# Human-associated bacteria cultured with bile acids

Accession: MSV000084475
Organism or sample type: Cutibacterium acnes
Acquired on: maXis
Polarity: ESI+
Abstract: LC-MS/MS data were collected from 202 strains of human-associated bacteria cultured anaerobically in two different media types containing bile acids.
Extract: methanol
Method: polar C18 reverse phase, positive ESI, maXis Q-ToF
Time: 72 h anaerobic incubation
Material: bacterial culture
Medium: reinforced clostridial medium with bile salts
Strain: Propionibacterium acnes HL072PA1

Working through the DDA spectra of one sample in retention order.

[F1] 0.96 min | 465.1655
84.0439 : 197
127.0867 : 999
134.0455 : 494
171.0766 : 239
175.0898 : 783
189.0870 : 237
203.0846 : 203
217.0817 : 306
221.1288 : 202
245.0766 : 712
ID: C17H29N4O9S+; most likely C17H28N4O9S as [M+H]+. No structure assigned. Class: Polypeptides. Estimated probability 0.98.
Ranked candidates for C17H28N4O9S [M+H]+: CSCCC(NC(=O)C(C)N)C(=O)NC(CCC(=O)O)C(=O)NC(CC(=O)O)C(=O)O (in silico), p=22% | none of these, p=78%
Peak formulas, by exact mass: m/z 245.0766 C9H13N2O6+ | m/z 221.1288 C12H17N2O2+ | m/z 217.0817 C8H13N2O5+ | m/z 189.0870 C7H13N2O4+ | m/z 175.0898 C7H15N2OS+ | m/z 171.0766 C7H11N2O3+ | m/z 134.0455 C4H8NO4+ | m/z 127.0867 C6H11N2O+ | m/z 84.0439 C4H6NO+

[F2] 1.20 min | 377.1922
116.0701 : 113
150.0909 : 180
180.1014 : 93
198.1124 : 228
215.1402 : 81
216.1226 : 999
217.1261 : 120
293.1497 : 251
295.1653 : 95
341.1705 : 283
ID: C16H29N2O8+; most likely C16H28N2O8 as [M+H]+. No structure assigned. Class: Carboxylic acids and derivatives. Estimated probability 0.98.
Ranked candidates for C16H28N2O8 [M+H]+: CC(C)C(NCC(=O)C(O)C(O)C(O)CO)C(=O)N1CCCC1C(=O)O (in silico), p=14% | none of these, p=86%
Peak formulas, by exact mass: m/z 341.1705 C16H25N2O6+ (loss of 2 H2O) | m/z 295.1653 C15H23N2O4+ (loss of CH6O4) | m/z 293.1497 C15H21N2O4+ (loss of CH8O4) | m/z 216.1226 C10H18NO4+ | m/z 215.1402 C10H19N2O3+ | m/z 198.1124 C10H16NO3+ | m/z 180.1014 C10H14NO2+ | m/z 150.0909 C9H12NO+ | m/z 116.0701 C5H10NO2+

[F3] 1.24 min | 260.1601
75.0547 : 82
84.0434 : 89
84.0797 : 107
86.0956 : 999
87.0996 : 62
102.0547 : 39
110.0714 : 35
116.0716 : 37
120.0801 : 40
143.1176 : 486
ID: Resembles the [M+H]+ spectrum of Gly-Ile (CCC(C)C(NC(=O)CN)C(=O)O, m/z 189.1234); the precursor differs by +C3H5NO. Ion C11H22N3O4+, neutral C11H21N3O4. Treat the relationship as a lead only.
Peak formulas, by exact mass: m/z 143.1176 C7H15N2O+ | m/z 120.0801 C8H10N+ | m/z 116.0716 C5H10NO2+ | m/z 110.0714 C5H8N3+ | m/z 102.0547 C4H8NO2+ | m/z 86.0956 C5H12N+ | m/z 84.0434 C4H6NO+ | m/z 75.0547 C2H7N2O+

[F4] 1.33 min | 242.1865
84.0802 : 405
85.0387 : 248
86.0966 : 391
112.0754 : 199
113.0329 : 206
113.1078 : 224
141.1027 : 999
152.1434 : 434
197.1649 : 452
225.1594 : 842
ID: C12H24N3O2+; most likely C12H23N3O2 as [M+H]+. No structure assigned. Estimated probability 0.71.
Ranked candidates for C12H23N3O2 [M+H]+: 3-(4-aminobutyl)-6-(2-methylpropyl)piperazine-2,5-dione, CC(C)CC1NC(=O)C(CCCCN)NC1=O, p=40% | 3-(4-aminobutyl)-6-[(2S)-butan-2-yl]piperazine-2,5-dione, CCC(C)C1NC(=O)C(CCCCN)NC1=O (in silico), p=10% | none of these, p=50%
Peak formulas, by exact mass: m/z 225.1594 C12H21N2O2+ (loss of NH3) | m/z 197.1649 C11H21N2O+ (loss of CH3NO) | m/z 152.1434 C10H18N+ (loss of C2H6N2O2) | m/z 141.1027 C7H13N2O+ | m/z 113.1078 C6H13N2+ | m/z 112.0754 C6H10NO+ | m/z 86.0966 C5H12N+ | m/z 85.0387 C3H5N2O+ | m/z 84.0802 C5H10N+

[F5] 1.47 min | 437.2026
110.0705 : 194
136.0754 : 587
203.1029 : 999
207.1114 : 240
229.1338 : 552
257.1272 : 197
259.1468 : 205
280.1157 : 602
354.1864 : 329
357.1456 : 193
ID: C20H29N4O7+; most likely C20H28N4O7 as [M+H]+. No structure assigned. Class: Polypeptides. Estimated probability 0.94.
Peak formulas, by exact mass: m/z 357.1456 C19H21N2O5+ (loss of CH8N2O2) | m/z 280.1157 C12H16N4O4+• | m/z 257.1272 C15H17N2O2+ | m/z 229.1338 C14H17N2O+ | m/z 203.1029 C8H15N2O4+ | m/z 136.0754 C8H10NO+ | m/z 110.0705 C5H8N3+

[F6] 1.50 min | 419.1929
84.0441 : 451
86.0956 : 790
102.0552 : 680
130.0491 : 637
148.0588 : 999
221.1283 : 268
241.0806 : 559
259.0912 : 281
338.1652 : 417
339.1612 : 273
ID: Composition C20H27N4O6+; not identified further. This ion alone may not settle the call. Estimated probability 0.91.
Peak formulas, by exact mass: m/z 259.0912 C10H15N2O6+ | m/z 241.0806 C10H13N2O5+ | m/z 221.1283 C12H17N2O2+ | m/z 130.0491 C5H8NO3+ | m/z 102.0552 C4H8NO2+ | m/z 86.0956 C5H12N+ | m/z 84.0441 C4H6NO+

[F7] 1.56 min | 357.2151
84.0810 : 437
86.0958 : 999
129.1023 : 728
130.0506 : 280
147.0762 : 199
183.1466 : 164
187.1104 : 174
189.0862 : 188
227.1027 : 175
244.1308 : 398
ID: C16H29N4O5+; most likely C16H28N4O5 as [M+H]+. No structure assigned. Estimated probability 0.94.
Ranked candidates for C16H28N4O5 [M+H]+: Leu-Pro-Gln, CC(C)CC(N)C(=O)N1CCCC1C(=O)NC(CCC(N)=O)C(=O)O, p=18% | Ile-Pro-Gln, CCC(C)C(N)C(=O)N1CCCC1C(=O)NC(CCC(N)=O)C(=O)O, p=15% | none of these, p=67%
Peak formulas, by exact mass: m/z 227.1027 C10H15N2O4+ | m/z 189.0862 C7H13N2O4+ | m/z 187.1104 C11H13N3+• | m/z 147.0762 C5H11N2O3+ | m/z 130.0506 C5H8NO3+ | m/z 129.1023 C6H13N2O+ | m/z 86.0958 C5H12N+ | m/z 84.0810 C5H10N+

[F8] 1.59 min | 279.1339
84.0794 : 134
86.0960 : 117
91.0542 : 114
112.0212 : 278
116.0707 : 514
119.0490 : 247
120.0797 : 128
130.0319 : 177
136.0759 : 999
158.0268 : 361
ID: C14H19N2O4+; most likely C14H18N2O4 as [M+H]+. No structure assigned. Estimated probability 0.95.
Ranked candidates for C14H18N2O4 [M+H]+: tyrosyl-proline, NC(Cc1ccc(O)cc1)C(=O)N1CCCC1C(=O)O, p=14% | none of these, p=86%
Peak formulas, by exact mass: m/z 136.0759 C8H10NO+ | m/z 119.0490 C8H7O+ | m/z 116.0707 C5H10NO2+ | m/z 91.0542 C7H7+ | m/z 86.0960 C5H12N+
